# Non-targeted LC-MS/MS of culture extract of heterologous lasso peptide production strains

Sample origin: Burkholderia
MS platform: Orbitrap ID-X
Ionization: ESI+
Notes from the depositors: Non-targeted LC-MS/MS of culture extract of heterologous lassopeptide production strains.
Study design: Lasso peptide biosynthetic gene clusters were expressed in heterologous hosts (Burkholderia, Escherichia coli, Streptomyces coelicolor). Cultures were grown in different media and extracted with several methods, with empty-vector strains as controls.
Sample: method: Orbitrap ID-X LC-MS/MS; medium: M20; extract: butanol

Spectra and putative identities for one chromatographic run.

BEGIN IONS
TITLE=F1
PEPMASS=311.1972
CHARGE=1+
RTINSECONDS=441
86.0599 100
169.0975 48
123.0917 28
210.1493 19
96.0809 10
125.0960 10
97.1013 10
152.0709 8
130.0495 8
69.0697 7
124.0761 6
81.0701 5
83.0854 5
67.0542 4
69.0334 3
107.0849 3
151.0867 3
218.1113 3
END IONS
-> Tentative composition C16H27N2O4+. Likely class: Carboxylic acids and derivatives. Confidence 0.82.
Peak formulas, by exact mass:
210.1493 C12H20NO2+ (loss of C4H7NO2)
169.0975 C8H13N2O2+ (loss of C8H14O2)
152.0709 C8H10NO2+ (loss of C8H17NO2)
130.0495 C5H8NO3+ (loss of C11H19NO)
125.0960 C8H13O+ (loss of C8H14N2O3)
124.0761 C7H10NO+ (loss of C9H17NO3)
123.0917 C7H11N2+ (loss of C9H16O4)
97.1013 C7H13+
96.0809 C6H10N+
86.0599 C4H8NO+
83.0854 C6H11+
81.0701 C6H9+
69.0697 C5H9+
67.0542 C5H7+

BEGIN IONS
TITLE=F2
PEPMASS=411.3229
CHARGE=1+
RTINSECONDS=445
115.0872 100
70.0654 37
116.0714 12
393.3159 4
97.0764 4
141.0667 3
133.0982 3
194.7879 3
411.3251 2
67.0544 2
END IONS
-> C23H43N2O4+; most likely C23H42N2O4 as [M+H]+. No structure assigned. Likely class: Carboxylic acids and derivatives. Confidence 0.81.
Peak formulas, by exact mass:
411.3251 C23H43N2O4+ (precursor)
116.0714 C5H10NO2+
115.0872 C5H11N2O+
70.0654 C4H8N+

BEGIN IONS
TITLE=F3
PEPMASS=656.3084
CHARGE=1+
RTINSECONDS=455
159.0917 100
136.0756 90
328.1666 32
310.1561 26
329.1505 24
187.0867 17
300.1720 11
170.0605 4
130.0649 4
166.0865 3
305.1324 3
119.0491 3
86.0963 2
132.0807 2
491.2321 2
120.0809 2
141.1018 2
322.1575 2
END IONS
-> The ion is C36H42N5O7+. Confidence 0.99.
Peak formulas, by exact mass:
329.1505 C18H21N2O4+
328.1666 C18H22N3O3+
187.0867 C11H11N2O+
159.0917 C10H11N2+
136.0756 C8H10NO+

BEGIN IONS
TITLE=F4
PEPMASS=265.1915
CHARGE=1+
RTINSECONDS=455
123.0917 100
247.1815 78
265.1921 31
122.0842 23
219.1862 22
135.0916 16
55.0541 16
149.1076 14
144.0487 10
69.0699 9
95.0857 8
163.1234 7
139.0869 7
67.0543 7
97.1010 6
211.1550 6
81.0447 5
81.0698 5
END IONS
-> The ion is C15H25N2O2+. Confidence 1.00.
Peak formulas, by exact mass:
265.1921 C15H25N2O2+ (precursor)
247.1815 C15H23N2O+ (loss of H2O)
219.1862 C14H23N2+ (loss of CH2O2)
163.1234 C10H15N2+ (loss of C5H10O2)
149.1076 C9H13N2+ (loss of C6H12O2)
139.0869 C7H11N2O+ (loss of C8H14O)
135.0916 C8H11N2+ (loss of C7H14O2)
123.0917 C7H11N2+ (loss of C8H14O2)
122.0842 C7H10N2+•
97.1010 C7H13+ (loss of C8H12N2O2)
95.0857 C7H11+ (loss of C8H14N2O2)
81.0698 C6H9+ (loss of C9H16N2O2)
81.0447 C4H5N2+ (loss of C11H20O2)
69.0699 C5H9+ (loss of C10H16N2O2)
67.0543 C5H7+ (loss of C10H18N2O2)
55.0541 C4H7+

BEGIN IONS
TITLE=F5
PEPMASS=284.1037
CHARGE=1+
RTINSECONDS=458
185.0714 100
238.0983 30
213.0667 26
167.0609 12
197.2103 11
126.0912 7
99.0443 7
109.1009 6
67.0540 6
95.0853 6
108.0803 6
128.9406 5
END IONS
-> C15H14N3O3+; most likely C15H13N3O3 as [M+H]+. No structure assigned. Confidence 0.96.
Peak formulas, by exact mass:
238.0983 C14H12N3O+ (loss of CH2O2)
213.0667 C12H9N2O2+ (loss of C3H5NO)
185.0714 C11H9N2O+ (loss of C4H5NO2)
167.0609 C11H7N2+ (loss of C4H7NO3)
108.0803 C7H10N+ (loss of C8H4N2O3)
99.0443 C5H7O2+ (loss of C10H7N3O)
67.0540 C5H7+
Ranked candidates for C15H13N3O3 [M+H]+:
2-(9H-pyrido[3,4-b]indole-3-carbonylamino)propanoic acid, CC(NC(=O)c1cc2c(cn1)[nH]c1ccccc12)C(=O)O 0.29
CC(NC(=O)c1nccc2c1[nH]c1ccccc12)C(=O)O (in silico) 0.15
none of these 0.56

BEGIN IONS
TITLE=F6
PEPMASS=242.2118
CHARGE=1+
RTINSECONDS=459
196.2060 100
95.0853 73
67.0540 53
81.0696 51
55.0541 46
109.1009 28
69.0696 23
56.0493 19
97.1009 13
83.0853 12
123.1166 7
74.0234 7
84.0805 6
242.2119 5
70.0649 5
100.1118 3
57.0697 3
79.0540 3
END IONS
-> C14H28NO2+; most likely C14H27NO2 as [M+H]+. No structure assigned. Confidence 0.84.
Peak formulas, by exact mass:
242.2119 C14H28NO2+ (precursor)
196.2060 C13H26N+ (loss of CH2O2)
123.1166 C9H15+ (loss of C5H13NO2)
109.1009 C8H13+ (loss of C6H15NO2)
97.1009 C7H13+ (loss of C7H15NO2)
95.0853 C7H11+ (loss of C7H17NO2)
84.0805 C5H10N+ (loss of C9H18O2)
83.0853 C6H11+ (loss of C8H17NO2)
81.0696 C6H9+ (loss of C8H19NO2)
74.0234 C2H4NO2+ (loss of C12H24)
70.0649 C4H8N+ (loss of C10H20O2)
69.0696 C5H9+ (loss of C9H19NO2)
67.0540 C5H7+ (loss of C9H21NO2)
56.0493 C3H6N+ (loss of C11H22O2)
55.0541 C4H7+ (loss of C10H21NO2)

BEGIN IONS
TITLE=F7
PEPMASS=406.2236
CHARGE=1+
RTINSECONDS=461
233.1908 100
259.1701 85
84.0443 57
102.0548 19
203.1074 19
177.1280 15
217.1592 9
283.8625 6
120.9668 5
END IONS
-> The ion is C22H32NO6+. Likely class: Carboxylic acids and derivatives. Confidence 0.96.
Peak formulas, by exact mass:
259.1701 C17H23O2+ (loss of C5H9NO4)
233.1908 C16H25O+ (loss of C6H7NO5)
217.1592 C15H21O+ (loss of C7H11NO5)
203.1074 C13H15O2+
177.1280 C12H17O+
102.0548 C4H8NO2+
84.0443 C4H6NO+

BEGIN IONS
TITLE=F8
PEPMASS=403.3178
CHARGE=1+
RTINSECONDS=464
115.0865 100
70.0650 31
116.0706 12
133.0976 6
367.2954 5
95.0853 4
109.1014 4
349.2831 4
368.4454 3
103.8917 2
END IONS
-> C21H43N2O5+; most likely C21H42N2O5 as [M+H]+. No structure assigned. Likely class: Carboxylic acids and derivatives. Confidence 0.97.
Peak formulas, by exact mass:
367.2954 C21H39N2O3+ (loss of 2 H2O)
133.0976 C5H13N2O2+
116.0706 C5H10NO2+
115.0865 C5H11N2O+
95.0853 C7H11+
70.0650 C4H8N+
Ranked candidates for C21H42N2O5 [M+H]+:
CCCCCCCCCCCCCC(O)C(O)C(=O)NC(CCCN)C(=O)O (in silico) 0.13
NCCCC(NC(=O)CC(O)CCCCCCCCCCCCCO)C(=O)O (in silico) 0.07
none of these 0.80

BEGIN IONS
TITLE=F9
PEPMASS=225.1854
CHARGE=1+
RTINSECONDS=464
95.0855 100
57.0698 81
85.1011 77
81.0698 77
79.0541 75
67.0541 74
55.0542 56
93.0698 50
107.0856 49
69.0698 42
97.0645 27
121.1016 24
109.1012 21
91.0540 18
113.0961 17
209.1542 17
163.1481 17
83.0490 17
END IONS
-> The ion is C14H25O2+. Confidence 0.98.
Peak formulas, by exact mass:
209.1542 C13H21O2+ (loss of CH4)
163.1481 C12H19+ (loss of C2H6O2)
121.1016 C9H13+ (loss of C5H12O2)
113.0961 C7H13O+ (loss of C7H12O)
109.1012 C8H13+ (loss of C6H12O2)
107.0856 C8H11+ (loss of C6H14O2)
97.0645 C6H9O+ (loss of C8H16O)
95.0855 C7H11+ (loss of C7H14O2)
93.0698 C7H9+ (loss of C7H16O2)
91.0540 C7H7+ (loss of C7H18O2)
85.1011 C6H13+ (loss of C8H12O2)
83.0490 C5H7O+ (loss of C9H18O)
81.0698 C6H9+ (loss of C8H16O2)
79.0541 C6H7+ (loss of C8H18O2)
69.0698 C5H9+ (loss of C9H16O2)
67.0541 C5H7+ (loss of C9H18O2)
57.0698 C4H9+ (loss of C10H16O2)
55.0542 C4H7+ (loss of C10H18O2)

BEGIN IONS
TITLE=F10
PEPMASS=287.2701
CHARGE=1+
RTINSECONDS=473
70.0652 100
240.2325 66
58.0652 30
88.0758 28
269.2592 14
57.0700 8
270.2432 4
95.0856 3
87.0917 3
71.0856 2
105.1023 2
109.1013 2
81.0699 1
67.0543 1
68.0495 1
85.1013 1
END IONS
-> C16H35N2O2+; most likely C16H34N2O2 as [M+H]+. No structure assigned. Confidence 0.99.
Peak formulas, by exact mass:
270.2432 C16H32NO2+ (loss of NH3)
269.2592 C16H33N2O+ (loss of H2O)
240.2325 C15H30NO+ (loss of CH5NO)
88.0758 C4H10NO+ (loss of C12H25NO)
70.0652 C4H8N+
58.0652 C3H8N+
57.0700 C4H9+

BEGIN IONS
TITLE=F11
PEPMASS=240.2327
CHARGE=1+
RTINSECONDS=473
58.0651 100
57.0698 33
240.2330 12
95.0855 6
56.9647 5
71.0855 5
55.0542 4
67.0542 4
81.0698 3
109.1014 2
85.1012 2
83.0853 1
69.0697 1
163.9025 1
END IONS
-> The ion is C15H30NO+. Confidence 1.00. Possibly an in-source product of F10.
Peak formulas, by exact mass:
240.2330 C15H30NO+ (precursor)
95.0855 C7H11+ (loss of C8H19NO)
71.0855 C5H11+ (loss of C10H19NO)
58.0651 C3H8N+ (loss of C12H22O)
57.0698 C4H9+ (loss of C11H21NO)
55.0542 C4H7+ (loss of C11H23NO)

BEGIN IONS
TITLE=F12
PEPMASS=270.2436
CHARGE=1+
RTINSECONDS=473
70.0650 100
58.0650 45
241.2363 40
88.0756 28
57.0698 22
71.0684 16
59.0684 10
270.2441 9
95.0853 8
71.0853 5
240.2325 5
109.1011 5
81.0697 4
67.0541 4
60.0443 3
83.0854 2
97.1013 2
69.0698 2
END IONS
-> The ion is C16H32NO2+. Confidence 1.00.
Peak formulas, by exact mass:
270.2441 C16H32NO2+ (precursor)
240.2325 C15H30NO+ (loss of CH2O)
109.1011 C8H13+ (loss of C8H19NO2)
95.0853 C7H11+ (loss of C9H21NO2)
88.0756 C4H10NO+ (loss of C12H22O)
81.0697 C6H9+ (loss of C10H23NO2)
71.0853 C5H11+ (loss of C11H21NO2)
70.0650 C4H8N+
58.0650 C3H8N+
57.0698 C4H9+

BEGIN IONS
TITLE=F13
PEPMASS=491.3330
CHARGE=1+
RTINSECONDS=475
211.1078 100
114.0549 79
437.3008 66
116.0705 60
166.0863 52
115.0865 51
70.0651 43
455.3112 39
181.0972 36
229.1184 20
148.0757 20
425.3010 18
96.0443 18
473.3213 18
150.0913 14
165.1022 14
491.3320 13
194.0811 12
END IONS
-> C24H47N2O8+; most likely C24H46N2O8 as [M+H]+. No structure assigned. Confidence 0.94.
Peak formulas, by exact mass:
491.3320 C24H47N2O8+ (precursor)
473.3213 C24H45N2O7+ (loss of H2O)
455.3112 C24H43N2O6+ (loss of 2 H2O)
437.3008 C24H41N2O5+ (loss of 3 H2O)
425.3010 C23H41N2O5+ (loss of CH6O3)
229.1184 C10H17N2O4+
211.1078 C10H15N2O3+
194.0811 C10H12NO3+
181.0972 C9H13N2O2+
166.0863 C9H12NO2+
165.1022 C9H13N2O+
150.0913 C9H12NO+
148.0757 C9H10NO+
116.0705 C5H10NO2+
115.0865 C5H11N2O+
114.0549 C5H8NO2+
96.0443 C5H6NO+
70.0651 C4H8N+

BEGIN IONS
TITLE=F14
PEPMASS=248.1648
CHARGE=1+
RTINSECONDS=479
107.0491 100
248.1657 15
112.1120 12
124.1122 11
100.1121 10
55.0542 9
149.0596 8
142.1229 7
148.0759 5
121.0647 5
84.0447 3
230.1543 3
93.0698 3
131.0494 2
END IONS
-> C15H22NO2+; most likely C15H21NO2 as [M+H]+. No structure assigned. Confidence 0.80.
Peak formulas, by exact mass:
248.1657 C15H22NO2+ (precursor)
149.0596 C9H9O2+ (loss of C6H13N)
148.0759 C9H10NO+ (loss of C6H12O)
142.1229 C8H16NO+ (loss of C7H6O)
124.1122 C8H14N+ (loss of C7H8O2)
121.0647 C8H9O+ (loss of C7H13NO)
112.1120 C7H14N+ (loss of C8H8O2)
107.0491 C7H7O+ (loss of C8H15NO)
100.1121 C6H14N+ (loss of C9H8O2)
55.0542 C4H7+ (loss of C11H15NO2)

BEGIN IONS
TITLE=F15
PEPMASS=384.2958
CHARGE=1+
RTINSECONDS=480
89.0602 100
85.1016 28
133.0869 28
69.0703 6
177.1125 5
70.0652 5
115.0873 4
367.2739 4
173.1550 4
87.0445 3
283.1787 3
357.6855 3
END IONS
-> C18H42NO7+; most likely C18H38O7 as [M+NH4]+. No structure assigned. Likely class: Organooxygen compounds. Confidence 0.98.
Peak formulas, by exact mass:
177.1125 C8H17O4+
133.0869 C6H13O3+
89.0602 C4H9O2+
85.1016 C6H13+
69.0703 C5H9+
Ranked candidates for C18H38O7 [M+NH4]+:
CCCCCCOCCOCCOCCOCCOCCOCCO 0.16
CCC(C)CCOCCOCCOCCOCCOCCOCCO 0.10
CC(C)CCCOCCOCCOCCOCCOCCOCCO (in silico) 0.04
none of these 0.70

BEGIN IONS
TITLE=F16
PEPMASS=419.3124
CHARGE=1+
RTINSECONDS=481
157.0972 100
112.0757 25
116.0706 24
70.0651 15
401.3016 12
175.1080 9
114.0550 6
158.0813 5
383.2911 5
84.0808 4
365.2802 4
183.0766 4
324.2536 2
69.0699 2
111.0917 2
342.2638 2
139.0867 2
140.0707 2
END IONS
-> Tentative composition C21H43N2O6+. Confidence 0.58.
Peak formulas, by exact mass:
401.3016 C21H41N2O5+ (loss of H2O)
383.2911 C21H39N2O4+ (loss of 2 H2O)
175.1080 C7H15N2O3+
158.0813 C7H12NO3+
157.0972 C7H13N2O2+
116.0706 C5H10NO2+
114.0550 C5H8NO2+
112.0757 C6H10NO+
84.0808 C5H10N+
70.0651 C4H8N+

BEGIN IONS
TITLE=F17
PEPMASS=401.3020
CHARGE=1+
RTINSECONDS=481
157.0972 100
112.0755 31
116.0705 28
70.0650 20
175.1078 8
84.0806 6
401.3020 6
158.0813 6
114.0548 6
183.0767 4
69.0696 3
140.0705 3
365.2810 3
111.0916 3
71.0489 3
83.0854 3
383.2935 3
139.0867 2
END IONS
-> C21H41N2O5+; most likely C21H40N2O5 as [M+H]+. No structure assigned. Confidence 0.86.
Peak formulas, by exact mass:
401.3020 C21H41N2O5+ (precursor)
175.1078 C7H15N2O3+
158.0813 C7H12NO3+
157.0972 C7H13N2O2+
116.0705 C5H10NO2+
114.0548 C5H8NO2+
112.0755 C6H10NO+
84.0806 C5H10N+
70.0650 C4H8N+

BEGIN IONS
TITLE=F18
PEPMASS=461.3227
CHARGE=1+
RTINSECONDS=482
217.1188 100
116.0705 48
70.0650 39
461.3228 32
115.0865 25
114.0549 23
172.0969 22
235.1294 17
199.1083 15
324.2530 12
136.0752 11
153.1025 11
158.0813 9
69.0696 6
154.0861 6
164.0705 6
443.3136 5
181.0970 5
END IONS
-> C23H45N2O7+; most likely C23H44N2O7 as [M+H]+. No structure assigned. Confidence 0.97.
Peak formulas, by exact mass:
461.3228 C23H45N2O7+ (precursor)
443.3136 C23H43N2O6+ (loss of H2O)
324.2530 C19H34NO3+ (loss of C4H11NO4)
235.1294 C9H19N2O5+
217.1188 C9H17N2O4+
199.1083 C9H15N2O3+
181.0970 C9H13N2O2+
172.0969 C8H14NO3+
164.0705 C9H10NO2+
158.0813 C7H12NO3+
154.0861 C8H12NO2+
153.1025 C8H13N2O+
136.0752 C8H10NO+
116.0705 C5H10NO2+
115.0865 C5H11N2O+
114.0549 C5H8NO2+
70.0650 C4H8N+
69.0696 C5H9+

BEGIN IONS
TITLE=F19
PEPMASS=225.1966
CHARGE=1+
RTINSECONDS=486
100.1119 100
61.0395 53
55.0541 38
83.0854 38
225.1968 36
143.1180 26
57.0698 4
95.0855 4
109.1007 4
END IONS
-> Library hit: Dicyclohexylurea; C13H24N2O; [M+H]+; N(C(=O)NC1CCCCC1)C1CCCCC1.
Peak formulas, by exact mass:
225.1968 C13H25N2O+ (precursor)
143.1180 C7H15N2O+ (*NC(=O)NC1CCCCC1)
100.1119 C6H14N+ (*NC1CCCCC1)
83.0854 C6H11+ (*C1CCCCC1)
55.0541 C4H7+ (loss of C9H18N2O)

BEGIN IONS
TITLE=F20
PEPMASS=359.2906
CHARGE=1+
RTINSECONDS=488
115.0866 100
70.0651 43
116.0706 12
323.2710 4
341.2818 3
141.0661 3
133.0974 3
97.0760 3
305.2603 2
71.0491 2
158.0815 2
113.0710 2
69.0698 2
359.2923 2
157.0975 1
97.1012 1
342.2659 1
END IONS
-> The ion is C19H39N2O4+. Confidence 1.00.
Peak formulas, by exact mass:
359.2923 C19H39N2O4+ (precursor)
116.0706 C5H10NO2+
115.0866 C5H11N2O+
70.0651 C4H8N+

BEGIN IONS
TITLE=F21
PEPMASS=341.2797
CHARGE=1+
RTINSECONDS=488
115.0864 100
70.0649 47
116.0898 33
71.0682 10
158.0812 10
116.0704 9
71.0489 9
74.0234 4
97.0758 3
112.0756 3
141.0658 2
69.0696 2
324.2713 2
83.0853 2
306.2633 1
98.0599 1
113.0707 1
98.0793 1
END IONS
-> The ion is C19H37N2O3+. Likely class: Carboxylic acids and derivatives. Confidence 0.99.
Peak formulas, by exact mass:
158.0812 C7H12NO3+ (loss of C12H25N)
116.0704 C5H10NO2+
115.0864 C5H11N2O+
71.0489 C4H7O+
70.0649 C4H8N+
Ranked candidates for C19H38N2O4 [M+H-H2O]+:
3-hydroxytetradecanoyl ornithine, CCCCCCCCCCCC(O)CC(=O)NC(CCCN)C(=O)O 0.30
none of these 0.70

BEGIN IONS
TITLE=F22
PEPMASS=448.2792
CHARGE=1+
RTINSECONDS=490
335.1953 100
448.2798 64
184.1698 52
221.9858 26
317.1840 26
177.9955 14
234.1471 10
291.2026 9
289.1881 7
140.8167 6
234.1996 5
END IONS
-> C22H39N3NaO5+; most likely C22H39N3O5 as [M+Na]+. No structure assigned. Likely class: Carboxylic acids and derivatives. Confidence 0.95.
Peak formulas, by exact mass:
448.2798 C22H39N3NaO5+ (precursor)
317.1840 C16H26N2NaO3+ (loss of C6H13NO2)
289.1881 C15H26N2NaO2+ (loss of C7H13NO3)
234.1471 C12H21NNaO2+
184.1698 C11H22NO+

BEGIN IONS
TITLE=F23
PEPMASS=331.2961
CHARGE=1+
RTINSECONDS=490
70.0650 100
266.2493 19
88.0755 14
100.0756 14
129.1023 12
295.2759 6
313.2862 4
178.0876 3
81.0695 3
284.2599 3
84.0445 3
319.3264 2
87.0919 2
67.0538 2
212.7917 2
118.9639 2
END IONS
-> C18H39N2O3+; most likely C18H38N2O3 as [M+H]+. No structure assigned. Confidence 0.99.
Peak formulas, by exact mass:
313.2862 C18H37N2O2+ (loss of H2O)
129.1023 C6H13N2O+
100.0756 C5H10NO+
88.0755 C4H10NO+
70.0650 C4H8N+

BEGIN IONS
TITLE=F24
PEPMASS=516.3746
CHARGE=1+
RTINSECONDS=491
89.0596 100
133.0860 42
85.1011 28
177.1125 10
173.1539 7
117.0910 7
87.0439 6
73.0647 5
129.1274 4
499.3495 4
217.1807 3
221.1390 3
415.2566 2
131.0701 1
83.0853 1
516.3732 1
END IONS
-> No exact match. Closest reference: Polidocanol, CCCCCCCCCCCCOCCOCCOCCOCCOCCOCCOCCOCCOCCO ([M+NH4]+ 600.4681), shifted by -84.0939 (-C6H12). Likely C24H50O10, observed as [M+NH4]+. Reads as C6H12 fewer (shorter chain). Treat the relationship as a lead only.
Peak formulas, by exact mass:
516.3732 C24H54NO10+ (precursor)
499.3495 C24H51O10+ (loss of NH3)
221.1390 C10H21O5+
217.1807 C12H25O3+
177.1125 C8H17O4+
173.1539 C10H21O2+
133.0860 C6H13O3+
131.0701 C6H11O3+
129.1274 C8H17O+
117.0910 C6H13O2+
89.0596 C4H9O2+
87.0439 C4H7O2+
85.1011 C6H13+
83.0853 C6H11+
73.0647 C4H9O+

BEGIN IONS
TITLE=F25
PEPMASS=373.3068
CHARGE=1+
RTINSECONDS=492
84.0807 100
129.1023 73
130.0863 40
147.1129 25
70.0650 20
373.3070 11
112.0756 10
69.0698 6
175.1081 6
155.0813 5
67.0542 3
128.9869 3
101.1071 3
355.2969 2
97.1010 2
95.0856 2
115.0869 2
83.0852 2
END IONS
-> C20H41N2O4+; most likely C20H40N2O4 as [M+H]+. No structure assigned. Likely class: Carboxylic acids and derivatives. Confidence 0.98.
Peak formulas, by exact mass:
373.3070 C20H41N2O4+ (precursor)
175.1081 C7H15N2O3+ (loss of C13H26O)
155.0813 C7H11N2O2+
147.1129 C6H15N2O2+
130.0863 C6H12NO2+
129.1023 C6H13N2O+
112.0756 C6H10NO+
84.0807 C5H10N+
70.0650 C4H8N+
69.0698 C5H9+
Ranked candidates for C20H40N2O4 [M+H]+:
3-hydroxytetradecanoyl lysine, CCCCCCCCCCCC(O)CC(=O)NC(CCCCN)C(=O)O (in silico) 0.12
none of these 0.88

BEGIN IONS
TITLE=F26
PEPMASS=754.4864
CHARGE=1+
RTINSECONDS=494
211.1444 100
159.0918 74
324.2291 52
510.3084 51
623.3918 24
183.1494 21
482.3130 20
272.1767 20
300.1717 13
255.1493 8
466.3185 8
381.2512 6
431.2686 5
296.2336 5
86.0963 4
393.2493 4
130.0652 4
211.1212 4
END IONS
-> C40H64N7O7+; most likely C40H63N7O7 as [M+H]+. No structure assigned. Confidence 0.98.
Peak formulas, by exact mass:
510.3084 C28H40N5O4+
466.3185 C27H40N5O2+
431.2686 C28H35N2O2+
324.2291 C17H30N3O3+
296.2336 C16H30N3O2+
272.1767 C16H22N3O+
255.1493 C16H19N2O+
211.1444 C11H19N2O2+
183.1494 C10H19N2O+
159.0918 C10H11N2+
86.0963 C5H12N+

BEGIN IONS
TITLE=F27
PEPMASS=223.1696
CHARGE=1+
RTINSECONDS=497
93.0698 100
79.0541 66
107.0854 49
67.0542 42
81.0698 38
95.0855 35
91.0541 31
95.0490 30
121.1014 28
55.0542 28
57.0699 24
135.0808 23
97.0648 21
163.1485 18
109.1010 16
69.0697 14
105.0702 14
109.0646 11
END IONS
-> The ion is C14H23O2+. Confidence 1.00.
Peak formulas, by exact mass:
163.1485 C12H19+ (loss of C2H4O2)
135.0808 C9H11O+ (loss of C5H12O)
121.1014 C9H13+ (loss of C5H10O2)
109.1010 C8H13+ (loss of C6H10O2)
109.0646 C7H9O+ (loss of C7H14O)
107.0854 C8H11+ (loss of C6H12O2)
105.0702 C8H9+ (loss of C6H14O2)
97.0648 C6H9O+ (loss of C8H14O)
95.0855 C7H11+ (loss of C7H12O2)
95.0490 C6H7O+ (loss of C8H16O)
93.0698 C7H9+ (loss of C7H14O2)
91.0541 C7H7+ (loss of C7H16O2)
81.0698 C6H9+ (loss of C8H14O2)
79.0541 C6H7+ (loss of C8H16O2)
69.0697 C5H9+ (loss of C9H14O2)
67.0542 C5H7+ (loss of C9H16O2)
57.0699 C4H9+ (loss of C10H14O2)
55.0542 C4H7+ (loss of C10H16O2)

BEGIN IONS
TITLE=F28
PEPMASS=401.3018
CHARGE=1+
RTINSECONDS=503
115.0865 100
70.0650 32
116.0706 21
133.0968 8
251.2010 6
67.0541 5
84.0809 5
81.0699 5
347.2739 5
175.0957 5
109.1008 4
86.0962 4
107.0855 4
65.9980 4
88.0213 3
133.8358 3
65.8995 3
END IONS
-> C21H41N2O5+; most likely C21H40N2O5 as [M+H]+. No structure assigned. Confidence 0.96.
Peak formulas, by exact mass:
251.2010 C16H27O2+ (loss of C5H14N2O3)
175.0957 C8H15O4+
133.0968 C5H13N2O2+
116.0706 C5H10NO2+
115.0865 C5H11N2O+
109.1008 C8H13+
86.0962 C5H12N+
84.0809 C5H10N+
81.0699 C6H9+
70.0650 C4H8N+
67.0541 C5H7+

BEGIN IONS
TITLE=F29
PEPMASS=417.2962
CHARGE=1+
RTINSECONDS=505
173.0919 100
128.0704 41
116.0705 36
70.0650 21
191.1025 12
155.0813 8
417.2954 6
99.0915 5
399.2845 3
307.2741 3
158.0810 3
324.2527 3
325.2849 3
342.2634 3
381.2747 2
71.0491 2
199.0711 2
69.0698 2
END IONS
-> C21H41N2O6+; most likely C21H40N2O6 as [M+H]+. No structure assigned. Confidence 1.00.
Peak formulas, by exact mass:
417.2954 C21H41N2O6+ (precursor)
191.1025 C7H15N2O4+
173.0919 C7H13N2O3+
155.0813 C7H11N2O2+
128.0704 C6H10NO2+
116.0705 C5H10NO2+
99.0915 C5H11N2+
70.0650 C4H8N+
